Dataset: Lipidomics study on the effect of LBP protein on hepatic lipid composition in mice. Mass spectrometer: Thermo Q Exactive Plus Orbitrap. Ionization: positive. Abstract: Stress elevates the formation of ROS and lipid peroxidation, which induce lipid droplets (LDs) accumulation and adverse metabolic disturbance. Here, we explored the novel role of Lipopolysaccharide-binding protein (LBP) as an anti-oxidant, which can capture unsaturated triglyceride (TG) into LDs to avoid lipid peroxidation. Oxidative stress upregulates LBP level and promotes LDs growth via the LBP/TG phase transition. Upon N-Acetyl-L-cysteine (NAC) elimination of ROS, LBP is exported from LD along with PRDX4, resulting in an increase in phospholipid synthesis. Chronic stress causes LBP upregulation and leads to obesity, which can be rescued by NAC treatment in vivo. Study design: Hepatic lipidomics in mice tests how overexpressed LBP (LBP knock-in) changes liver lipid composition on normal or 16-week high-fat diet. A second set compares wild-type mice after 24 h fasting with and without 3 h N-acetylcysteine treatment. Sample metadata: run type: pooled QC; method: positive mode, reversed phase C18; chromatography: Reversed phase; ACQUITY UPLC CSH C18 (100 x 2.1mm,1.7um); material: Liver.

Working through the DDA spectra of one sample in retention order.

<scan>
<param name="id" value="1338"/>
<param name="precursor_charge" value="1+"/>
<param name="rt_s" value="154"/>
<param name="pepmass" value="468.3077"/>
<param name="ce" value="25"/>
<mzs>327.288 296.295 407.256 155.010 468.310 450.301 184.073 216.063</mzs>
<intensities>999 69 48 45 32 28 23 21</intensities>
<annotation>"" "C19H38NO+ loss of C3H9O6P" "C20H40O6P+ loss of C2H7NO" "C3H8O5P+" "precursor" "" "" ""</annotation>
</scan>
Level 3: LPE 17:0 | C22H46NO7P | [M+H]+.

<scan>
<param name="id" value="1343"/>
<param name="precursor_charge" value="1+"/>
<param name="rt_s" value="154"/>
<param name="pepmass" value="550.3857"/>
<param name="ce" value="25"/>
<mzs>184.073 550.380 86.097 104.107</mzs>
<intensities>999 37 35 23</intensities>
<annotation>"C5H15NO4P+" "" "" ""</annotation>
</scan>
[M+H]+ of LPC 20:1, C28H56NO7P (rule-based lipid annotation). The chain is known only by its carbons and double bonds.

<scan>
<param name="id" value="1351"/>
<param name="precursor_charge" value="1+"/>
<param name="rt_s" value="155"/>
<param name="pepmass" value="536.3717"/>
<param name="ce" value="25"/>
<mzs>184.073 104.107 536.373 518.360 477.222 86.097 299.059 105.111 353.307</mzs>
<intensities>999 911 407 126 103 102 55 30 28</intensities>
<annotation>"C5H15NO4P+" "C5H14NO+" "precursor" "C27H53NO6P+ loss of H2O" "" "C5H12N+" "" "" ""</annotation>
</scan>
Level 3: LPC 19:1 | C27H54NO7P | [M+H]+. Double-bond position and branching are not determined.

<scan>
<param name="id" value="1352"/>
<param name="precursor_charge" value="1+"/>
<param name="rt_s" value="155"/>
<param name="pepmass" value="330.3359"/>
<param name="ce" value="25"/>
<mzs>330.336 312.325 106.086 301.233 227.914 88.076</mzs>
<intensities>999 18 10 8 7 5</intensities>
<annotation>"precursor" "C20H42NO+ loss of H2O" "C4H12NO2+" "" "" "C4H10NO+"</annotation>
</scan>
The ion is C20H44NO2+.
Chance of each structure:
eicosanoate, CCCCCCCCCCCCCCCCCCCC(=O)O as [M+NH4]+, p=0.30
2-[hexadecyl(2-hydroxyethyl)amino]ethanol, CCCCCCCCCCCCCCCCN(CCO)CCO as [M+H]+, p=0.04
something else, p=0.66

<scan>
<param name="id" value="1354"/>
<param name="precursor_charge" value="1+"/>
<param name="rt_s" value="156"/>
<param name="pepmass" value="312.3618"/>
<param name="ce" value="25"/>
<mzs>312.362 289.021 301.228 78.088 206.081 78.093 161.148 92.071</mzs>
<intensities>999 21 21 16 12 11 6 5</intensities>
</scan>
Unassigned.

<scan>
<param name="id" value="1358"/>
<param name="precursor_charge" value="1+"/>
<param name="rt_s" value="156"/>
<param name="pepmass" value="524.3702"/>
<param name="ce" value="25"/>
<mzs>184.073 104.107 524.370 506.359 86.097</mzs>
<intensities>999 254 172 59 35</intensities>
<annotation>"C5H15NO4P+" "C5H14NO+" "precursor" "C26H53NO6P+ loss of H2O" ""</annotation>
</scan>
Fragments are those of a lysophosphatidylcholine. Mass fits LPC 18:0, C26H54NO7P, as [M+H]+.

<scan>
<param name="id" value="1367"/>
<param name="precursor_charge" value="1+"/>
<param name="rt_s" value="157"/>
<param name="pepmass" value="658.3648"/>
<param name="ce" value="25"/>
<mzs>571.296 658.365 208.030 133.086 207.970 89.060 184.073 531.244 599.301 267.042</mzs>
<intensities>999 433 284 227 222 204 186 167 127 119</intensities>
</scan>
Not annotated.

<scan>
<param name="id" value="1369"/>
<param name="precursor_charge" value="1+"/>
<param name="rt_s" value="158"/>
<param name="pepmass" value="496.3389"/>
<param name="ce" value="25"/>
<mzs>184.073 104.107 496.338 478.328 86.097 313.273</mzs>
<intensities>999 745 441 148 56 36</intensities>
<annotation>"C5H15NO4P+" "C5H14NO+" "precursor" "" "C5H12N+" ""</annotation>
</scan>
lysophosphatidylcholine; LPC 16:0; C24H50NO7P; [M+H]+.
